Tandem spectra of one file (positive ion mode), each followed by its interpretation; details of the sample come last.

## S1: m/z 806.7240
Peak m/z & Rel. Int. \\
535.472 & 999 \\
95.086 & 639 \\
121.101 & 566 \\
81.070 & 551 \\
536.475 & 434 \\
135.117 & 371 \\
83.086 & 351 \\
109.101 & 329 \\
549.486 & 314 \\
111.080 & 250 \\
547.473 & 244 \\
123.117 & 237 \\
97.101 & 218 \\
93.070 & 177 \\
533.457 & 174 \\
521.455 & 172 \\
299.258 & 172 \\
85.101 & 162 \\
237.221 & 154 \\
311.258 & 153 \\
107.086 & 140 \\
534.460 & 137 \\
triacylglycerol; TG 47:2; C50H92O6; [M+NH4]+. Only the total of carbons and double bonds is known. Elutes at 9.3 min.
Annotated peaks: 549.486 = C35H65O4+ | 547.473 = C35H63O4+ | 535.472 = C34H63O4+ | 533.457 = C34H61O4+ | 521.455 = C33H61O4+ | 311.258 = C19H35O3+ | 299.258 = C18H35O3+ | 237.221 = C16H29O+ | 111.080 = C7H11O+ | 109.101 = C8H13+ | 107.086 = C8H11+ | 97.101 = C7H13+ | 95.086 = C7H11+ | 93.070 = C7H9+ | 85.101 = C6H13+ | 83.086 = C6H11+ | 81.070 = C6H9+

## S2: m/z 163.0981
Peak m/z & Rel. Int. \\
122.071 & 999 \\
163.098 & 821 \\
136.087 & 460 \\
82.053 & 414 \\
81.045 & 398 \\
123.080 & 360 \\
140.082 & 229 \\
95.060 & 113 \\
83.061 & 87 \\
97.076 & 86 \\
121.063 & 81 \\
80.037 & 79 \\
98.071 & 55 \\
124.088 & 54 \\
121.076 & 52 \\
Ion formula C8H11N4+; adduct and structure open. Estimated probability 1.00. Elutes at 9.3 min.
Annotated peaks: 163.098 = precursor | 136.087 = C7H10N3+ | 123.080 = C6H9N3+• | 122.071 = C6H8N3+ | 121.076 = C7H9N2+ | 98.071 = C4H8N3+ | 97.076 = C5H9N2+ | 95.060 = C5H7N2+ | 83.061 = C4H7N2+ | 81.045 = C4H5N2+

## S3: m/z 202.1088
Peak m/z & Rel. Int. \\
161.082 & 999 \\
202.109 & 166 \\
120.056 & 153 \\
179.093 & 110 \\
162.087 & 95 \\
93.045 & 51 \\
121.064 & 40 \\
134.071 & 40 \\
Ion formula C10H12N5+; adduct and structure open. Estimated probability 0.99. Elutes at 9.3 min.
Annotated peaks: 202.109 = precursor | 161.082 = C8H9N4+ | 134.071 = C7H8N3+ | 120.056 = C6H6N3+ | 93.045 = C5H5N2+

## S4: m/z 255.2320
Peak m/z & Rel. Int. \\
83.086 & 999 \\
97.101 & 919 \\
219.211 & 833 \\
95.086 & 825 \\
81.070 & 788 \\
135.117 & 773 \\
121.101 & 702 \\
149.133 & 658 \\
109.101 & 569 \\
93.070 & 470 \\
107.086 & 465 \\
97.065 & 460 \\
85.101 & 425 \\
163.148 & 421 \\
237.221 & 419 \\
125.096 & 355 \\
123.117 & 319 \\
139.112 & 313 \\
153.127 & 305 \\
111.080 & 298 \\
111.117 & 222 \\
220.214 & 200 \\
Ion formula C16H31O2+; adduct and structure open. Class: Fatty Acyls. Estimated probability 1.00. Elutes at 9.4 min.
Annotated peaks: 237.221 = C16H29O+ | 219.211 = C16H27+ | 153.127 = C10H17O+ | 139.112 = C9H15O+ | 125.096 = C8H13O+ | 111.117 = C8H15+ | 111.080 = C7H11O+ | 109.101 = C8H13+ | 107.086 = C8H11+ | 97.101 = C7H13+ | 97.065 = C6H9O+ | 95.086 = C7H11+ | 93.070 = C7H9+ | 85.101 = C6H13+ | 83.086 = C6H11+ | 81.070 = C6H9+

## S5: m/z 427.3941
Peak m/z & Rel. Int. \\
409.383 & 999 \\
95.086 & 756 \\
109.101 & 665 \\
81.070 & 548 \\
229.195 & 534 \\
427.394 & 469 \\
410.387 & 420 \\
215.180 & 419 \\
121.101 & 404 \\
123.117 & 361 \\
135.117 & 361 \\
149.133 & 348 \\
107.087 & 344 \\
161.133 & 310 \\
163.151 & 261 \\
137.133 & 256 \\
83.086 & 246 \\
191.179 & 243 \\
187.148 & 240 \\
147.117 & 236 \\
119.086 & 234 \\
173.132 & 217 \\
Likely formula C30H50O ([M+H]+, ion C30H51O+). Estimated probability 0.94. Elutes at 9.4 min.
Annotated peaks: 427.394 = precursor | 409.383 = C30H49+ | 229.195 = C17H25+ | 215.180 = C16H23+ | 191.179 = C14H23+ | 187.148 = C14H19+ | 173.132 = C13H17+ | 161.133 = C12H17+ | 147.117 = C11H15+ | 137.133 = C10H17+ | 119.086 = C9H11+ | 109.101 = C8H13+ | 95.086 = C7H11+ | 83.086 = C6H11+ | 81.070 = C6H9+
Chance of each structure for C30H50O [M+H]+: Citrostadienol, CC=C(CCC(C)C1CCC2C3=CCC4C(C)C(O)CCC4(C)C3CCC21C)C(C)C (0.14) | obtusifoliol, C=C(CCC(C)C1CCC2(C)C3=C(CCC12C)C1(C)CCC(O)C(C)C1CC3)C(C)C (0.07) | not listed (0.79)

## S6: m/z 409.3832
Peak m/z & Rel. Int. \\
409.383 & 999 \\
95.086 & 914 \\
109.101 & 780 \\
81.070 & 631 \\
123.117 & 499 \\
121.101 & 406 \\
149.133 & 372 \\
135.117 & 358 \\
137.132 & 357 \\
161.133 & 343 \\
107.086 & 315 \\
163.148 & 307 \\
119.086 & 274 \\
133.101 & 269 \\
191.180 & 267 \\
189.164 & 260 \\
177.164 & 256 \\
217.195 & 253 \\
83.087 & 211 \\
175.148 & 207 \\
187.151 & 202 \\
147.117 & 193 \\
Ion formula C30H49+; adduct and structure open. Estimated probability 1.00. Elutes at 9.4 min.
Annotated peaks: 409.383 = precursor | 217.195 = C16H25+ | 191.180 = C14H23+ | 189.164 = C14H21+ | 177.164 = C13H21+ | 175.148 = C13H19+ | 163.148 = C12H19+ | 161.133 = C12H17+ | 147.117 = C11H15+ | 137.132 = C10H17+ | 133.101 = C10H13+ | 119.086 = C9H11+ | 109.101 = C8H13+ | 107.086 = C8H11+ | 95.086 = C7H11+ | 83.087 = C6H11+ | 81.070 = C6H9+

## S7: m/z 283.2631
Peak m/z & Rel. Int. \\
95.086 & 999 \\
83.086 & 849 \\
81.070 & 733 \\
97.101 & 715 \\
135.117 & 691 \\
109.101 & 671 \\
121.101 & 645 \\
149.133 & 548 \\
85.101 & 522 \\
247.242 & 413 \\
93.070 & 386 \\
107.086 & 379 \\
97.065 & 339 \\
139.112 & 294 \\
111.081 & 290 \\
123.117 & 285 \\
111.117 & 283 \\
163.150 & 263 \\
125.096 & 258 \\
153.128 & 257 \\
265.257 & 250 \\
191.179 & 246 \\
Level 3: C18H34O2 | [M+H]+ | FA 18:1 or isomer. Double-bond position and branching are not determined. Elutes at 9.4 min.
Annotated peaks: 247.242 = C18H31+ | 139.112 = C9H15O+ | 125.096 = C8H13O+ | 111.117 = C8H15+ | 111.081 = C7H11O+ | 109.101 = C8H13+ | 107.086 = C8H11+ | 97.101 = C7H13+ | 97.065 = C6H9O+ | 95.086 = C7H11+ | 93.070 = C7H9+ | 85.101 = C6H13+ | 83.086 = C6H11+ | 81.070 = C6H9+

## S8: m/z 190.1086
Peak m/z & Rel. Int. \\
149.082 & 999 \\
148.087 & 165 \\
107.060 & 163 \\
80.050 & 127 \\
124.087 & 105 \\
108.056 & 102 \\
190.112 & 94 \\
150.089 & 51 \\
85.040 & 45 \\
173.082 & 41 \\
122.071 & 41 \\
Ion formula C9H12N5+; adduct and structure open. Estimated probability 0.99. Elutes at 9.4 min.
Annotated peaks: 173.082 = C9H9N4+ | 149.082 = C7H9N4+ | 148.087 = C8H10N3+ | 124.087 = C6H10N3+ | 122.071 = C6H8N3+ | 108.056 = C5H6N3+ | 107.060 = C6H7N2+ | 80.050 = C5H6N+

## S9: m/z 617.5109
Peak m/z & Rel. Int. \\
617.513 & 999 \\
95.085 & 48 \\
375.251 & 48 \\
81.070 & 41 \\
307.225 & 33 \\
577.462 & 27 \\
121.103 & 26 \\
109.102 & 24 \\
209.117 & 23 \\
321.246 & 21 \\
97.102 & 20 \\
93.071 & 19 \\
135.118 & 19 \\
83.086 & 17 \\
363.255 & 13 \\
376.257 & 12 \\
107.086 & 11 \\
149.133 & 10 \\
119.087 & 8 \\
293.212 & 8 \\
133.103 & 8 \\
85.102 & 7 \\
Tentative composition C37H70NaO5+. Elutes at 9.4 min.
Annotated peaks: 617.513 = precursor | 375.251 = C21H36NaO4+ | 307.225 = C17H32NaO3+ | 293.212 = C18H29O3+ | 209.117 = C12H17O3+ | 107.086 = C8H11+ | 95.085 = C7H11+ | 85.102 = C6H13+ | 83.086 = C6H11+ | 81.070 = C6H9+

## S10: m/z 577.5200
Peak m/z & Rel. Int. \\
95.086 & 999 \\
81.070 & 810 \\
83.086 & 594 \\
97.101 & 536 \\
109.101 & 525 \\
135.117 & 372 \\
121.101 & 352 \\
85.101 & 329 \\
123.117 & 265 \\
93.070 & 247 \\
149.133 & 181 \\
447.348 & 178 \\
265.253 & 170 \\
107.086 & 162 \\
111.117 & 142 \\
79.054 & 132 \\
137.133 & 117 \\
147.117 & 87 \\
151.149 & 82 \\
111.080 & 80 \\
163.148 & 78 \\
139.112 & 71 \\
Ion formula C37H69O4+; adduct and structure open. Class: Glycerolipids. Estimated probability 1.00. Elutes at 9.4 min.
Annotated peaks: 265.253 = C18H33O+ | 163.148 = C12H19+ | 151.149 = C11H19+ | 147.117 = C11H15+ | 139.112 = C9H15O+ | 137.133 = C10H17+ | 111.117 = C8H15+ | 111.080 = C7H11O+ | 109.101 = C8H13+ | 107.086 = C8H11+ | 97.101 = C7H13+ | 95.086 = C7H11+ | 93.070 = C7H9+ | 85.101 = C6H13+ | 83.086 = C6H11+ | 81.070 = C6H9+ | 79.054 = C6H7+

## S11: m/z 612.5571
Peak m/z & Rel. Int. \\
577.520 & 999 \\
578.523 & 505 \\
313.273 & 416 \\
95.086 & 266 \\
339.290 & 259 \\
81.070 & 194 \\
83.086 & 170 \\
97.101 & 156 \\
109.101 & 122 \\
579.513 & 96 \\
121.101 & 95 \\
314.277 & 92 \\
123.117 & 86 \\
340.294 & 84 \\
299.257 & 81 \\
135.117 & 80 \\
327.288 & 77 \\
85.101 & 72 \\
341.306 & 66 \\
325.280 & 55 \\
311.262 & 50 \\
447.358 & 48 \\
[M+NH4]+ of DG 16:0_18:1, C37H70O5 (rule-based lipid annotation). Double-bond positions are not determined. Elutes at 9.4 min.
Annotated peaks: 577.520 = C37H69O4+ | 341.306 = C21H41O3+ | 339.290 = C21H39O3+ | 327.288 = C20H39O3+ | 313.273 = C19H37O3+ | 299.257 = C18H35O3+ | 109.101 = C8H13+ | 97.101 = C7H13+ | 95.086 = C7H11+ | 85.101 = C6H13+ | 83.086 = C6H11+ | 81.070 = C6H9+

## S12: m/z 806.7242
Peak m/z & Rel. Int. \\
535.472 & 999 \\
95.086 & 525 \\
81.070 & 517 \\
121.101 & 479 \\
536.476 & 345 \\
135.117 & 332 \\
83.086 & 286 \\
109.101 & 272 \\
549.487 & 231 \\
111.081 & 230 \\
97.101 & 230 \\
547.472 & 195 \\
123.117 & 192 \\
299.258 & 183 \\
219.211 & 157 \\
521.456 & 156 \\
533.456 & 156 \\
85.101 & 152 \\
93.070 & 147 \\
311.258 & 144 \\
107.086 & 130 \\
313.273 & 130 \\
Level 3: TG 47:2 | C50H92O6 | [M+NH4]+. Elutes at 9.4 min.
Annotated peaks: 549.487 = C35H65O4+ | 547.472 = C35H63O4+ | 535.472 = C34H63O4+ | 533.456 = C34H61O4+ | 521.456 = C33H61O4+ | 313.273 = C19H37O3+ | 311.258 = C19H35O3+ | 299.258 = C18H35O3+ | 219.211 = C16H27+ | 111.081 = C7H11O+ | 109.101 = C8H13+ | 107.086 = C8H11+ | 97.101 = C7H13+ | 95.086 = C7H11+ | 93.070 = C7H9+ | 85.101 = C6H13+ | 83.086 = C6H11+ | 81.070 = C6H9+

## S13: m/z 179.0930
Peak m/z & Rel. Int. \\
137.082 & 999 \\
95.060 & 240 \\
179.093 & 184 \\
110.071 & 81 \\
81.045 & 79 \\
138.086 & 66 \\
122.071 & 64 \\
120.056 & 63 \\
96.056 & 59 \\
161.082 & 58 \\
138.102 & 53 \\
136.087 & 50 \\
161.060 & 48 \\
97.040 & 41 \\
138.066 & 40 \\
Ion formula C8H11N4O+; adduct and structure open. Estimated probability 0.96. Elutes at 9.4 min.
Annotated peaks: 179.093 = precursor | 161.082 = C8H9N4+ | 138.066 = C6H8N3O+ | 137.082 = C6H9N4+ | 136.087 = C7H10N3+ | 122.071 = C6H8N3+ | 120.056 = C6H6N3+ | 110.071 = C5H8N3+ | 97.040 = C4H5N2O+ | 96.056 = C4H6N3+ | 95.060 = C5H7N2+ | 81.045 = C4H5N2+

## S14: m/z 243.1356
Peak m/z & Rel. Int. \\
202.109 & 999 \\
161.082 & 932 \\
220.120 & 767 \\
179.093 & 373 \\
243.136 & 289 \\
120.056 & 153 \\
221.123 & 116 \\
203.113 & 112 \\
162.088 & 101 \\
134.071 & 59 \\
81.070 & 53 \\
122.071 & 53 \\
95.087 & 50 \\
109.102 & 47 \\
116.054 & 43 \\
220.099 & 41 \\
Ion formula C12H15N6+; adduct and structure open. Another ion of the same compound would help confirm this. Estimated probability 0.97. Elutes at 9.4 min.
Annotated peaks: 243.136 = precursor | 202.109 = C10H12N5+ | 161.082 = C8H9N4+ | 134.071 = C7H8N3+ | 122.071 = C6H8N3+ | 120.056 = C6H6N3+ | 95.087 = C7H11+ | 81.070 = C6H9+

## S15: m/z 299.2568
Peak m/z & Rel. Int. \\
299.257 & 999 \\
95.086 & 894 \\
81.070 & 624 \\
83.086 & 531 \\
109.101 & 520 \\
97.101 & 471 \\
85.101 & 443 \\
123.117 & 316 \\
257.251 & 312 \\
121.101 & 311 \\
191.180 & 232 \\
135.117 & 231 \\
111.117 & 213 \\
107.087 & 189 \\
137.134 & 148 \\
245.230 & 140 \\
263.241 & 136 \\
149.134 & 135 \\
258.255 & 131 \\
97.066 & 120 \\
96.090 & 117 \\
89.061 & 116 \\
Tentative composition C18H35O3+. Estimated probability 0.78. Elutes at 9.4 min.
Annotated peaks: 299.257 = precursor | 111.117 = C8H15+ | 109.101 = C8H13+ | 97.101 = C7H13+ | 95.086 = C7H11+ | 85.101 = C6H13+ | 83.086 = C6H11+ | 81.070 = C6H9+

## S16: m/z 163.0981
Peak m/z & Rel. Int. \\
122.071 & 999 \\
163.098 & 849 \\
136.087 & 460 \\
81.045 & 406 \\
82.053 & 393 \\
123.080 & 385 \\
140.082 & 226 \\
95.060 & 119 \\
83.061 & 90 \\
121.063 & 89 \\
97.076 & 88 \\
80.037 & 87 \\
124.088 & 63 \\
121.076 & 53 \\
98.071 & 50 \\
Ion formula C8H11N4+; adduct and structure open. Estimated probability 1.00. Elutes at 9.4 min.
Annotated peaks: 163.098 = precursor | 136.087 = C7H10N3+ | 123.080 = C6H9N3+• | 122.071 = C6H8N3+ | 121.076 = C7H9N2+ | 98.071 = C4H8N3+ | 97.076 = C5H9N2+ | 95.060 = C5H7N2+ | 83.061 = C4H7N2+ | 81.045 = C4H5N2+

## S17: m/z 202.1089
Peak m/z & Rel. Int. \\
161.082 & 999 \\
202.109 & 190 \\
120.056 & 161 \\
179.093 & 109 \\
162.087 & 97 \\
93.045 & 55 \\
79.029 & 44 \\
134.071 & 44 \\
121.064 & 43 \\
Ion formula C10H12N5+; adduct and structure open. Estimated probability 0.99. Elutes at 9.4 min.
Annotated peaks: 202.109 = precursor | 161.082 = C8H9N4+ | 134.071 = C7H8N3+ | 120.056 = C6H6N3+ | 93.045 = C5H5N2+ | 79.029 = C4H3N2+

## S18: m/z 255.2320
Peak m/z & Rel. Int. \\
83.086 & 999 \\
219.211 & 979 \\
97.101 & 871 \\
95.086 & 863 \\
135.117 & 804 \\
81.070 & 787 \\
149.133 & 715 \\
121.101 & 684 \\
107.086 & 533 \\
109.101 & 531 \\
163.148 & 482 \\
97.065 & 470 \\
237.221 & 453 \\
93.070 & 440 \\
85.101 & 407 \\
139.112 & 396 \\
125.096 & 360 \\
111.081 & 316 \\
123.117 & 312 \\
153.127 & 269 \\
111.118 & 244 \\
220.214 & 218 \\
Ion formula C16H31O2+; adduct and structure open. Class: Fatty Acyls. Estimated probability 1.00. Elutes at 9.5 min.
Annotated peaks: 237.221 = C16H29O+ | 219.211 = C16H27+ | 153.127 = C10H17O+ | 139.112 = C9H15O+ | 125.096 = C8H13O+ | 111.081 = C7H11O+ | 109.101 = C8H13+ | 107.086 = C8H11+ | 97.101 = C7H13+ | 97.065 = C6H9O+ | 95.086 = C7H11+ | 93.070 = C7H9+ | 85.101 = C6H13+ | 83.086 = C6H11+ | 81.070 = C6H9+

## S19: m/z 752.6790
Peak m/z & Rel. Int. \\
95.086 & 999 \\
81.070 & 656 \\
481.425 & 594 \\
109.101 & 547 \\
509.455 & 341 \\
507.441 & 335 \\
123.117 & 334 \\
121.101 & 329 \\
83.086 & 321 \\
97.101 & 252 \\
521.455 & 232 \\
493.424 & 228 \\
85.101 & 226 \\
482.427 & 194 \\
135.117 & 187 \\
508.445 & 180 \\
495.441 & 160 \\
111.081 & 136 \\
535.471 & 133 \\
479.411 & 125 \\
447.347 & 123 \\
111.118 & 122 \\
Lipid: TG 43:1 (C46H86O6, [M+NH4]+). Sum composition; the individual chains are not resolved. Elutes at 9.5 min.
Annotated peaks: 535.471 = C34H63O4+ | 521.455 = C33H61O4+ | 509.455 = C32H61O4+ | 507.441 = C32H59O4+ | 495.441 = C31H59O4+ | 493.424 = C31H57O4+ | 481.425 = C30H57O4+ | 479.411 = C30H55O4+ | 111.081 = C7H11O+ | 109.101 = C8H13+ | 97.101 = C7H13+ | 95.086 = C7H11+ | 85.101 = C6H13+ | 83.086 = C6H11+ | 81.070 = C6H9+

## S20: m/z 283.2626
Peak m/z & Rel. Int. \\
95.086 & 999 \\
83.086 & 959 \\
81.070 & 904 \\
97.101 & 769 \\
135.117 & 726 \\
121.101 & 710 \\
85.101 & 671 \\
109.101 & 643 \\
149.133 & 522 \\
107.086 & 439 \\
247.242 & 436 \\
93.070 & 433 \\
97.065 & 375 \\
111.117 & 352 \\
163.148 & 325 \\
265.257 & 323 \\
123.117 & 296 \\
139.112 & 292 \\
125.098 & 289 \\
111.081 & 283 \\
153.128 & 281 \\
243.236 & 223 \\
Level 3: C18H34O2 | [M+H]+ | FA 18:1 or isomer. Elutes at 9.5 min.
Annotated peaks: 247.242 = C18H31+ | 139.112 = C9H15O+ | 111.117 = C8H15+ | 111.081 = C7H11O+ | 109.101 = C8H13+ | 107.086 = C8H11+ | 97.101 = C7H13+ | 97.065 = C6H9O+ | 95.086 = C7H11+ | 93.070 = C7H9+ | 85.101 = C6H13+ | 83.086 = C6H11+ | 81.070 = C6H9+

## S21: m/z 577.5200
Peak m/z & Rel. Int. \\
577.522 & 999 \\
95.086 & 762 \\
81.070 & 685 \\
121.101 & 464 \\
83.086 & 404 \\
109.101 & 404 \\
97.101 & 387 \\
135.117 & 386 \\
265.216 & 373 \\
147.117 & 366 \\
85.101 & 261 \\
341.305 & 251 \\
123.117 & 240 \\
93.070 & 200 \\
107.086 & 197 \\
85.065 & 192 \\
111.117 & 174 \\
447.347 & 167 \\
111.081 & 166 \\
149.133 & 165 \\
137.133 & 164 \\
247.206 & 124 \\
Ion formula C37H69O4+; adduct and structure open. Class: Glycerolipids. Estimated probability 1.00. Elutes at 9.5 min.
Annotated peaks: 577.522 = precursor | 341.305 = C21H41O3+ | 265.216 = C17H29O2+ | 247.206 = C17H27O+ | 147.117 = C11H15+ | 137.133 = C10H17+ | 111.117 = C8H15+ | 111.081 = C7H11O+ | 109.101 = C8H13+ | 107.086 = C8H11+ | 97.101 = C7H13+ | 95.086 = C7H11+ | 93.070 = C7H9+ | 85.101 = C6H13+ | 85.065 = C5H9O+ | 83.086 = C6H11+ | 81.070 = C6H9+

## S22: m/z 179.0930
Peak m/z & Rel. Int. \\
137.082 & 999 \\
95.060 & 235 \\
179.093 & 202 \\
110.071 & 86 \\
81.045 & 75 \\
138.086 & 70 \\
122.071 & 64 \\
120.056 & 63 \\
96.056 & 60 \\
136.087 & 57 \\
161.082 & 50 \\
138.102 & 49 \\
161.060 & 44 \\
Ion formula C8H11N4O+; adduct and structure open. Estimated probability 0.96. Elutes at 9.5 min.
Annotated peaks: 179.093 = precursor | 161.082 = C8H9N4+ | 137.082 = C6H9N4+ | 136.087 = C7H10N3+ | 122.071 = C6H8N3+ | 120.056 = C6H6N3+ | 110.071 = C5H8N3+ | 96.056 = C4H6N3+ | 95.060 = C5H7N2+ | 81.045 = C4H5N2+

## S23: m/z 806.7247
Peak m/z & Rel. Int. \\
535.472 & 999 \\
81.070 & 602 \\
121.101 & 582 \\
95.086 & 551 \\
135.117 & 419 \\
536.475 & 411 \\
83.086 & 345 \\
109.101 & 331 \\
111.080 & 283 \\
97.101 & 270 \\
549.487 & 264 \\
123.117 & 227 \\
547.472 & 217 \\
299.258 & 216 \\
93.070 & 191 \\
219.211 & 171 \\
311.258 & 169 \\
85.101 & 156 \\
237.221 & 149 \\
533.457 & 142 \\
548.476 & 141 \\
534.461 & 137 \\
Level 3: TG 47:2 | C50H92O6 | [M+NH4]+. Elutes at 9.5 min.
Annotated peaks: 549.487 = C35H65O4+ | 547.472 = C35H63O4+ | 535.472 = C34H63O4+ | 533.457 = C34H61O4+ | 311.258 = C19H35O3+ | 299.258 = C18H35O3+ | 237.221 = C16H29O+ | 219.211 = C16H27+ | 111.080 = C7H11O+ | 109.101 = C8H13+ | 97.101 = C7H13+ | 95.086 = C7H11+ | 93.070 = C7H9+ | 85.101 = C6H13+ | 83.086 = C6H11+ | 81.070 = C6H9+

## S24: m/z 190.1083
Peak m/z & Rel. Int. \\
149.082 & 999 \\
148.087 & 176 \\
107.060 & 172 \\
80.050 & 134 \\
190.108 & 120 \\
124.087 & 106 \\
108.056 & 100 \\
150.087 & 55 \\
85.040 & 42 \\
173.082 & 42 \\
Ion formula C9H12N5+; adduct and structure open. Estimated probability 0.97. Elutes at 9.5 min.
Annotated peaks: 190.108 = precursor | 173.082 = C9H9N4+ | 149.082 = C7H9N4+ | 148.087 = C8H10N3+ | 124.087 = C6H10N3+ | 108.056 = C5H6N3+ | 107.060 = C6H7N2+ | 80.050 = C5H6N+

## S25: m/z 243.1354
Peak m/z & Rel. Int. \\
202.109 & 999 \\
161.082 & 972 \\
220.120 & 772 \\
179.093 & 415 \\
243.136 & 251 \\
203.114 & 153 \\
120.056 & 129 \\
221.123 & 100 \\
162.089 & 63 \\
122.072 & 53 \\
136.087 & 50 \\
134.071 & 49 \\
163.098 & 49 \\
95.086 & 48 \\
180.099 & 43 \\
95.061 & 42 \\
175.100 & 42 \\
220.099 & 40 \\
Ion formula C12H15N6+; adduct and structure open. Another ion of the same compound would help confirm this. Estimated probability 0.97. Elutes at 9.5 min.
Annotated peaks: 243.136 = precursor | 202.109 = C10H12N5+ | 163.098 = C8H11N4+ | 161.082 = C8H9N4+ | 136.087 = C7H10N3+ | 134.071 = C7H8N3+ | 122.072 = C6H8N3+ | 120.056 = C6H6N3+ | 95.086 = C7H11+ | 95.061 = C5H7N2+

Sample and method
The study covers: Homo sapiens, Propionibacterium acnes
Instrument: Q Exactive
Preparation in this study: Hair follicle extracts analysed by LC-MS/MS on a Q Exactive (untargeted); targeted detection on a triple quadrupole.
Data set: hair follicles propimycin detection
Keywords: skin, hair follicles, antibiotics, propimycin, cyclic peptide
